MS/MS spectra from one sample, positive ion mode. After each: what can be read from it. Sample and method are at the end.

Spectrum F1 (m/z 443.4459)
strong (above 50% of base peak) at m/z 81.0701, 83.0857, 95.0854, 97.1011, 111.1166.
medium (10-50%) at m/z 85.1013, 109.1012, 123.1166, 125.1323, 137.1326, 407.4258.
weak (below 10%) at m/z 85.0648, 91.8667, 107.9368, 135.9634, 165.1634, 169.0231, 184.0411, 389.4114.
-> Likely formula C28H58O3 ([M+H]+, ion C28H59O3+). Class: Fatty Acyls. Confidence 0.99. Eluted at 7.2 min.
Peak assignments: m/z 407.4258 C28H55O+ (2 H2O lost); m/z 165.1634 C12H21+; m/z 137.1326 C10H17+; m/z 125.1323 C9H17+; m/z 123.1166 C9H15+; m/z 111.1166 C8H15+; m/z 109.1012 C8H13+; m/z 97.1011 C7H13+; m/z 95.0854 C7H11+; m/z 85.1013 C6H13+; m/z 85.0648 C5H9O+; m/z 83.0857 C6H11+; m/z 81.0701 C6H9+
Possible structures for C28H58O3 [M+H]+ (probability): octacosane-1,10,28-triol, OCCCCCCCCCCCCCCCCCCC(O)CCCCCCCCCO: 0.17; octacosane-1,3,27-triol, CC(O)CCCCCCCCCCCCCCCCCCCCCCCC(O)CCO: 0.06; other: 0.77

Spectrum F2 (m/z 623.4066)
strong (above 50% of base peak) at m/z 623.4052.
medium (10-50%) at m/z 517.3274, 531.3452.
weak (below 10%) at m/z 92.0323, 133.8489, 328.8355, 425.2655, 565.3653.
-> Likely formula C40H56O4 ([M+Na]+, ion C40H56NaO4+). Class: Prenol lipids. Confidence 0.90. Eluted at 8.0 min.
Peak assignments: m/z 623.4052 C40H56NaO4+ (precursor); m/z 517.3274 C32H46NaO4+ (C8H10 lost); m/z 425.2655 C25H38NaO4+ (C15H18 lost)
Possible structures for C40H56O4 [M+Na]+ (probability): violaxanthin, CC(C=CC=C(C)C=CC12OC1(C)CC(O)CC2(C)C)=CC=CC=C(C)C=CC=C(C)C=CC12OC1(C)CC(O)CC2(C)C: 0.06; capsorubin, CC(C=CC=C(C)C=CC(=O)C1(C)CC(O)CC1(C)C)=CC=CC=C(C)C=CC=C(C)C=CC(=O)C1(C)CC(O)CC1(C)C: 0.05; 9'-cis-neoxanthin, CC(C=C=C1C(C)(C)CC(O)CC1(C)O)=CC=CC(C)=CC=CC=C(C)C=CC=C(C)C=CC12OC1(C)CC(O)CC2(C)C: 0.04; other: 0.85

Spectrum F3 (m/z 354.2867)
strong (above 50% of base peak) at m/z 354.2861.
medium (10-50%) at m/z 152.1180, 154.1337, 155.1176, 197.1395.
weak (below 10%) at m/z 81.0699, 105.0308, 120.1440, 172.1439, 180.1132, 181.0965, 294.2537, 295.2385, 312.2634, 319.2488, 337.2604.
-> Formula C18H35N5O2 ([M+H]+), rings plus double bonds: 4. No structure assigned. Eluted at 3.4 min.
Peak assignments: m/z 354.2861 C18H36N5O2+ (precursor); m/z 337.2604 C18H33N4O2+ (NH3 lost); m/z 319.2488 C18H31N4O+ (H2O + NH3 lost); m/z 312.2634 C17H34N3O2+ (CH2N2 lost); m/z 295.2385 C17H31N2O2+ (CH5N3 lost); m/z 294.2537 C17H32N3O+ (CH4N2O lost); m/z 197.1395 C9H17N4O+ (C9H19NO lost); m/z 181.0965 C9H13N2O2+ (C9H23N3 lost); m/z 180.1132 C9H14N3O+ (C9H22N2O lost); m/z 172.1439 C8H18N3O+ (C10H18N2O lost); m/z 155.1176 C8H15N2O+ (C10H21N3O lost); m/z 154.1337 C8H16N3+; m/z 152.1180 C8H14N3+; m/z 81.0699 C6H9+

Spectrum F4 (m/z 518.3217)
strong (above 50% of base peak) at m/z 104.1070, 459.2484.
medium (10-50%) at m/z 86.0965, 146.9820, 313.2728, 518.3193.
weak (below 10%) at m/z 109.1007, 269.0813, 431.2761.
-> LPC 16:0, C24H50NO7P, [M+Na]+ (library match). Class: lysophosphatidylcholine. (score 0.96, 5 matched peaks). Eluted at 4.9 min.
Peak assignments: m/z 518.3193 C24H50NNaO7P+ (precursor); m/z 459.2484 C21H41NaO7P+ (C3H9N lost); m/z 313.2728 C19H37O3+; m/z 146.9820 C2H5NaO4P+; m/z 109.1007 C8H13+; m/z 104.1070 C5H14NO+; m/z 86.0965 C5H12N+

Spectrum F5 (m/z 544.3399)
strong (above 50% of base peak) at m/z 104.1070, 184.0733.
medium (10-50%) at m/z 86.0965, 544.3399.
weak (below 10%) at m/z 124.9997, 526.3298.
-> Fragments are those of a lysophosphatidylcholine. Mass fits LPC 20:4, C28H50NO7P, as [M+H]+. Double-bond position and branching are not determined. Eluted at 4.7 min.
Peak assignments: m/z 544.3399 C28H51NO7P+ (precursor); m/z 526.3298 C28H49NO6P+ (H2O lost); m/z 184.0733 C5H15NO4P+; m/z 124.9997 C2H6O4P+; m/z 104.1070 C5H14NO+; m/z 86.0965 C5H12N+

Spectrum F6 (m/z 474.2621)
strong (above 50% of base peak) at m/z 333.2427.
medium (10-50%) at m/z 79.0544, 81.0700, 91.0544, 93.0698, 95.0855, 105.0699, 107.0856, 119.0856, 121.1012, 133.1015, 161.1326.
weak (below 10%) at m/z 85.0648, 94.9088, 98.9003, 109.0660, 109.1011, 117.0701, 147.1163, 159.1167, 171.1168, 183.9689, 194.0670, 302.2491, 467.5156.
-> lysophosphatidylethanolamine; LPE 18:4; C23H40NO7P; [M+H]+. The chain is known only by its carbons and double bonds. Eluted at 4.3 min.
Peak assignments: m/z 333.2427 C21H33O3+ (C2H8NO4P lost); m/z 302.2491 C20H32NO+ (C3H9O6P lost); m/z 171.1168 C13H15+; m/z 161.1326 C12H17+; m/z 159.1167 C12H15+; m/z 147.1163 C11H15+; m/z 133.1015 C10H13+; m/z 121.1012 C9H13+; m/z 119.0856 C9H11+; m/z 117.0701 C9H9+; m/z 109.1011 C8H13+; m/z 107.0856 C8H11+; m/z 105.0699 C8H9+; m/z 95.0855 C7H11+; m/z 93.0698 C7H9+; m/z 91.0544 C7H7+; m/z 85.0648 C5H9O+; m/z 81.0700 C6H9+; m/z 79.0544 C6H7+

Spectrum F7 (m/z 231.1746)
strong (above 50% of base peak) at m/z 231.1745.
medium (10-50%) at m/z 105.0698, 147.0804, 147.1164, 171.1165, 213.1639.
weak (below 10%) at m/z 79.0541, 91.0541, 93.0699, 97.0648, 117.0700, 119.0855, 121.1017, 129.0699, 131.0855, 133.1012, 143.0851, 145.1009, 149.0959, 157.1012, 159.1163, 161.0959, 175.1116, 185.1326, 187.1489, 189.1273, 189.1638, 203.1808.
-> The ion is C16H23O+. Confidence 1.00. Eluted at 4.2 min.
Peak assignments: m/z 231.1745 C16H23O+ (precursor); m/z 213.1639 C16H21+ (H2O lost); m/z 189.1638 C14H21+ (C2H2O lost); m/z 189.1273 C13H17O+ (C3H6 lost); m/z 187.1489 C14H19+ (C2H4O lost); m/z 185.1326 C14H17+ (C2H6O lost); m/z 175.1116 C12H15O+ (C4H8 lost); m/z 171.1165 C13H15+ (C3H8O lost); m/z 161.0959 C11H13O+ (C5H10 lost); m/z 159.1163 C12H15+ (C4H8O lost); m/z 157.1012 C12H13+ (C4H10O lost); m/z 149.0959 C10H13O+ (C6H10 lost); m/z 147.1164 C11H15+ (C5H8O lost); m/z 147.0804 C10H11O+ (C6H12 lost); m/z 145.1009 C11H13+ (C5H10O lost); m/z 143.0851 C11H11+ (C5H12O lost); m/z 133.1012 C10H13+ (C6H10O lost); m/z 131.0855 C10H11+ (C6H12O lost); m/z 129.0699 C10H9+ (C6H14O lost); m/z 121.1017 C9H13+ (C7H10O lost); m/z 119.0855 C9H11+ (C7H12O lost); m/z 117.0700 C9H9+ (C7H14O lost); m/z 105.0698 C8H9+ (C8H14O lost); m/z 97.0648 C6H9O+ (C10H14 lost); m/z 93.0699 C7H9+ (C9H14O lost); m/z 91.0541 C7H7+ (C9H16O lost); m/z 79.0541 C6H7+ (C10H16O lost)

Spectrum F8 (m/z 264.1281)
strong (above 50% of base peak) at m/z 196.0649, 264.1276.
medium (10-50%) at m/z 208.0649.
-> Likely formula C12H17N5S ([M+H]+, ion C12H18N5S+). Confidence 0.98. Eluted at 3.1 min.
Peak assignments: m/z 264.1276 C12H18N5S+ (precursor); m/z 208.0649 C8H10N5S+ (C4H8 lost); m/z 196.0649 C7H10N5S+ (C5H8 lost)
Possible structures for C12H17N5S [M+H]+ (probability): CSc1nc(NCC=C(C)C)c2ncn(C)c2n1: 0.50; CSc1nc(NCC=C(C)C)c2c(ncn2C)n1: 0.09; CSc1nc(NCC=C(C)C)c2n[nH]c(C)c2n1: 0.03; other: 0.38

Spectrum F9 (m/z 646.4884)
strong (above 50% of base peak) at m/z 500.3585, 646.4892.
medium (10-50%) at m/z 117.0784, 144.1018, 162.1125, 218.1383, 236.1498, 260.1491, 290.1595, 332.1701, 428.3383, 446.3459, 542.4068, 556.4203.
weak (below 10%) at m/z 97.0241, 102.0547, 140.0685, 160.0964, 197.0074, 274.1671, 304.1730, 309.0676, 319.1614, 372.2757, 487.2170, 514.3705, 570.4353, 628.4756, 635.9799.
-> Ion C35H68NO9+; neutral C35H67NO9, RDBE 3; structure open. Eluted at 6.3 min.
Peak assignments: m/z 646.4892 C35H68NO9+ (precursor); m/z 628.4756 C35H66NO8+ (H2O lost); m/z 570.4353 C32H60NO7+ (C3H8O2 lost); m/z 556.4203 C31H58NO7+ (C4H10O2 lost); m/z 542.4068 C30H56NO7+ (C5H12O2 lost); m/z 500.3585 C27H50NO7+ (C8H18O2 lost); m/z 446.3459 C24H48NO6+; m/z 428.3383 C24H46NO5+; m/z 372.2757 C20H38NO5+; m/z 332.1701 C15H26NO7+; m/z 290.1595 C13H24NO6+; m/z 260.1491 C12H22NO5+; m/z 236.1498 C10H22NO5+; m/z 218.1383 C10H20NO4+; m/z 197.0074 C8H5O6+; m/z 162.1125 C7H16NO3+; m/z 160.0964 C7H14NO3+; m/z 144.1018 C7H14NO2+; m/z 102.0547 C4H8NO2+

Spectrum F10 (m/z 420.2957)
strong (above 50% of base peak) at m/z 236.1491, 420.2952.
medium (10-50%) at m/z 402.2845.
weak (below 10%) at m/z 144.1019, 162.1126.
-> C21H42NO7+ fits the precursor and fragments; [M+H]+ of C21H41NO7. Structure not assigned. Eluted at 3.1 min.
Peak assignments: m/z 420.2952 C21H42NO7+ (precursor); m/z 402.2845 C21H40NO6+ (H2O lost); m/z 236.1491 C10H22NO5+ (C11H20O2 lost); m/z 144.1019 C7H14NO2+

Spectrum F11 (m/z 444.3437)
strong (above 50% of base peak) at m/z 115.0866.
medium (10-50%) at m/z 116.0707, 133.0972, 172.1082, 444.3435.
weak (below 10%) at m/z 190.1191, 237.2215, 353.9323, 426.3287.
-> Likely formula C23H45N3O5 ([M+H]+, ion C23H46N3O5+). Class: Carboxylic acids and derivatives. Confidence 0.96. Eluted at 4.3 min.
Peak assignments: m/z 444.3435 C23H46N3O5+ (precursor); m/z 190.1191 C7H16N3O3+; m/z 172.1082 C7H14N3O2+; m/z 133.0972 C5H13N2O2+; m/z 116.0707 C5H10NO2+; m/z 115.0866 C5H11N2O+
Possible structures for C23H45N3O5 [M+H]+ (probability): CCCCCCCCCCCCCC(O)CC(=O)NCC(=O)NC(CCCN)C(=O)O (in silico): 0.21; other: 0.79

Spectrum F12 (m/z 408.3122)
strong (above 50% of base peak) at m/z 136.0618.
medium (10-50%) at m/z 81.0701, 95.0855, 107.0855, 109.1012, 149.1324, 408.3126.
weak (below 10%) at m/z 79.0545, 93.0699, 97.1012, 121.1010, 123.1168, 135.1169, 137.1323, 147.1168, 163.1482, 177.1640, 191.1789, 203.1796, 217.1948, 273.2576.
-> Likely formula C25H37N5 ([M+H]+, ion C25H38N5+). Confidence 0.87. Eluted at 4.7 min.
Peak assignments: m/z 408.3126 C25H38N5+ (precursor); m/z 273.2576 C20H33+ (C5H5N5 lost); m/z 217.1948 C16H25+ (C9H13N5 lost); m/z 163.1482 C12H19+; m/z 149.1324 C11H17+; m/z 137.1323 C10H17+; m/z 136.0618 C5H6N5+; m/z 135.1169 C10H15+; m/z 123.1168 C9H15+; m/z 121.1010 C9H13+; m/z 109.1012 C8H13+; m/z 107.0855 C8H11+; m/z 95.0855 C7H11+; m/z 93.0699 C7H9+; m/z 81.0701 C6H9+
Possible structures for C25H37N5 [M+H]+ (probability): C=C1CCC2C(C)(C)CCCC2(C)C1CCC(C)=CCn1cnc2ncnc(N)c21 (in silico): 0.07; CC(C)=CCCC(C)=CCCC(C)=CCCC(C)=CCn1cnc2ncnc(N)c21: 0.05; CC(=CCn1cnc2ncnc(N)c21)CCC1(C)C(C)CCC2(C)C(C)=CCCC21 (in silico): 0.04; CC(=CCn1cnc2ncnc(N)c21)CCC1(C)C2=CCCC(C)(C)C2CCC1C (in silico): 0.03; other: 0.81

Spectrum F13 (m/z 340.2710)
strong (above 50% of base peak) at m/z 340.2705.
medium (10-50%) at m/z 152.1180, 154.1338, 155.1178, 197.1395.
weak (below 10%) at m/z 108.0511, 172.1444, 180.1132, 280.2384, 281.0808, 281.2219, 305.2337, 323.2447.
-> Likely formula C17H33N5O2 ([M+H]+, ion C17H34N5O2+). Confidence 0.75. Eluted at 3.1 min.
Peak assignments: m/z 340.2705 C17H34N5O2+ (precursor); m/z 323.2447 C17H31N4O2+ (NH3 lost); m/z 305.2337 C17H29N4O+ (H2O + NH3 lost); m/z 281.2219 C16H29N2O2+ (CH5N3 lost); m/z 280.2384 C16H30N3O+ (CH4N2O lost); m/z 197.1395 C9H17N4O+ (C8H17NO lost); m/z 180.1132 C9H14N3O+ (C8H20N2O lost); m/z 172.1444 C8H18N3O+ (C9H16N2O lost); m/z 155.1178 C8H15N2O+ (C9H19N3O lost); m/z 154.1338 C8H16N3+ (C9H18N2O2 lost); m/z 152.1180 C8H14N3+ (C9H20N2O2 lost)

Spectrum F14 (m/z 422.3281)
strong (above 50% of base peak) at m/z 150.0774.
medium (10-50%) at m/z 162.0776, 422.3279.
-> The ion is C26H40N5+. Confidence 1.00. Eluted at 6.9 min.
Peak assignments: m/z 422.3279 C26H40N5+ (precursor); m/z 162.0776 C7H8N5+; m/z 150.0774 C6H8N5+
Possible structures for C26H40N5 [M]+ (probability): agelasine D, C=C1CCC2C(C)(C)CCCC2(C)C1CCC(C)=CCn1c[n+](C)c2ncnc(N)c21: 0.04; CC(=CCn1c[n+](C)c2ncnc(N)c21)CCC1(C)C(C)CCC2(C)C(C)C=CCC21: 0.03; CC(=CCn1c[n+](C)c2c(N)ncnc21)CCC1(C)C(C)CCC2(C)C(C)=CCCC21: 0.03; other: 0.90

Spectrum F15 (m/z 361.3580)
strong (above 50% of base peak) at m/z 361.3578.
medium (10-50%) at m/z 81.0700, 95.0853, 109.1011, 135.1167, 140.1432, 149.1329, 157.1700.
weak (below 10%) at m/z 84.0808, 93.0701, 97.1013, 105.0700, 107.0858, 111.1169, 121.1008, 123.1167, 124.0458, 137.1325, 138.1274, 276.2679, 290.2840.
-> Likely formula C24H44N2 ([M+H]+, ion C24H45N2+). Confidence 0.97. Eluted at 3.8 min.
Peak assignments: m/z 361.3578 C24H45N2+ (precursor); m/z 290.2840 C20H36N+ (C4H9N lost); m/z 276.2679 C19H34N+ (C5H11N lost); m/z 157.1700 C9H21N2+; m/z 149.1329 C11H17+; m/z 140.1432 C9H18N+; m/z 138.1274 C9H16N+; m/z 137.1325 C10H17+; m/z 135.1167 C10H15+; m/z 123.1167 C9H15+; m/z 121.1008 C9H13+; m/z 111.1169 C8H15+; m/z 109.1011 C8H13+; m/z 107.0858 C8H11+; m/z 105.0700 C8H9+; m/z 97.1013 C7H13+; m/z 95.0853 C7H11+; m/z 93.0701 C7H9+; m/z 84.0808 C5H10N+; m/z 81.0700 C6H9+

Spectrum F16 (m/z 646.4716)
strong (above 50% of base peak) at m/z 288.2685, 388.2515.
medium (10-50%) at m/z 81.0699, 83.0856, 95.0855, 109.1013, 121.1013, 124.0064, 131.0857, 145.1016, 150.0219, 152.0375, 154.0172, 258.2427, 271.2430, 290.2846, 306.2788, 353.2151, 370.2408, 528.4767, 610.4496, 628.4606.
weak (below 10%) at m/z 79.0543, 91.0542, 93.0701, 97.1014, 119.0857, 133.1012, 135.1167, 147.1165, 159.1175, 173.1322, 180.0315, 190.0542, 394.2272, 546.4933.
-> Formula C35H67NO7S ([M+H]+), rings plus double bonds: 3. No structure assigned. Eluted at 6.5 min.
Peak assignments: m/z 628.4606 C35H66NO6S+ (H2O lost); m/z 610.4496 C35H64NO5S+ (2 H2O lost); m/z 546.4933 C32H68NO3S+ (C3O4 lost); m/z 394.2272 C18H36NO6S+; m/z 388.2515 C20H38NO4S+; m/z 370.2408 C20H36NO3S+; m/z 353.2151 C20H33O3S+; m/z 306.2788 C20H36NO+; m/z 290.2846 C20H36N+; m/z 288.2685 C20H34N+; m/z 271.2430 C20H31+; m/z 258.2427 C15H32NO2+; m/z 190.0542 C7H12NO3S+; m/z 180.0315 C5H10NO4S+; m/z 173.1322 C13H17+; m/z 159.1175 C12H15+; m/z 154.0172 C3H8NO4S+; m/z 152.0375 C4H10NO3S+; m/z 150.0219 C4H8NO3S+; m/z 147.1165 C11H15+; m/z 145.1016 C11H13+; m/z 135.1167 C10H15+; m/z 133.1012 C10H13+; m/z 131.0857 C10H11+; m/z 124.0064 C2H6NO3S+; m/z 121.1013 C9H13+; m/z 119.0857 C9H11+; m/z 109.1013 C8H13+; m/z 97.1014 C7H13+; m/z 95.0855 C7H11+; m/z 93.0701 C7H9+; m/z 91.0542 C7H7+; m/z 83.0856 C6H11+; m/z 81.0699 C6H9+; m/z 79.0543 C6H7+

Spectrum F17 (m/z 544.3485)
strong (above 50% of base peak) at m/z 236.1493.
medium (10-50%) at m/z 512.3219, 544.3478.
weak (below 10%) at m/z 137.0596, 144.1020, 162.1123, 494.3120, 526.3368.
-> Ion C28H50NO9+; neutral C28H49NO9, RDBE 5; structure open. Eluted at 3.8 min.
Peak assignments: m/z 544.3478 C28H50NO9+ (precursor); m/z 526.3368 C28H48NO8+ (H2O lost); m/z 512.3219 C27H46NO8+ (CH4O lost); m/z 494.3120 C27H44NO7+ (CH6O2 lost); m/z 236.1493 C10H22NO5+; m/z 144.1020 C7H14NO2+

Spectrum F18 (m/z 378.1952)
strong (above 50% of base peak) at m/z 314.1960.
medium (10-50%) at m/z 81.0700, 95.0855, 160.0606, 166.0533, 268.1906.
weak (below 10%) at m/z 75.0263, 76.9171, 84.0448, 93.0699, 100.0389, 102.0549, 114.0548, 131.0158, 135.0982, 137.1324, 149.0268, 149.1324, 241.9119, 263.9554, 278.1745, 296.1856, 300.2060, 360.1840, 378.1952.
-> Likely formula C17H31NO6S ([M+H]+, ion C17H32NO6S+). Class: Carboxylic acids and derivatives. Confidence 0.92. Eluted at 3.5 min.
Peak assignments: m/z 378.1952 C17H32NO6S+ (precursor); m/z 360.1840 C17H30NO5S+ (H2O lost); m/z 314.1960 C16H28NO5+ (CH4OS lost); m/z 296.1856 C16H26NO4+ (CH6O2S lost); m/z 268.1906 C15H26NO3+ (C2H6O3S lost); m/z 166.0533 C5H12NO3S+; m/z 160.0606 C6H10NO4+; m/z 149.0268 C5H9O3S+; m/z 137.1324 C10H17+; m/z 114.0548 C5H8NO2+; m/z 102.0549 C4H8NO2+; m/z 95.0855 C7H11+; m/z 81.0700 C6H9+; m/z 75.0263 C3H7S+

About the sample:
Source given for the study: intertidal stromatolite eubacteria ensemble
MS platform: Q Exactive
Preparation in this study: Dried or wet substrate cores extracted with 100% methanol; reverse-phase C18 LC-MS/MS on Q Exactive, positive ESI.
This injection: time: day 1; material: stromatolite substrate core; setting: Lower of pool; method: C18 reverse phase, positive ESI, Q Exactive; core depth: top; extract: methanol (100%)
Dataset: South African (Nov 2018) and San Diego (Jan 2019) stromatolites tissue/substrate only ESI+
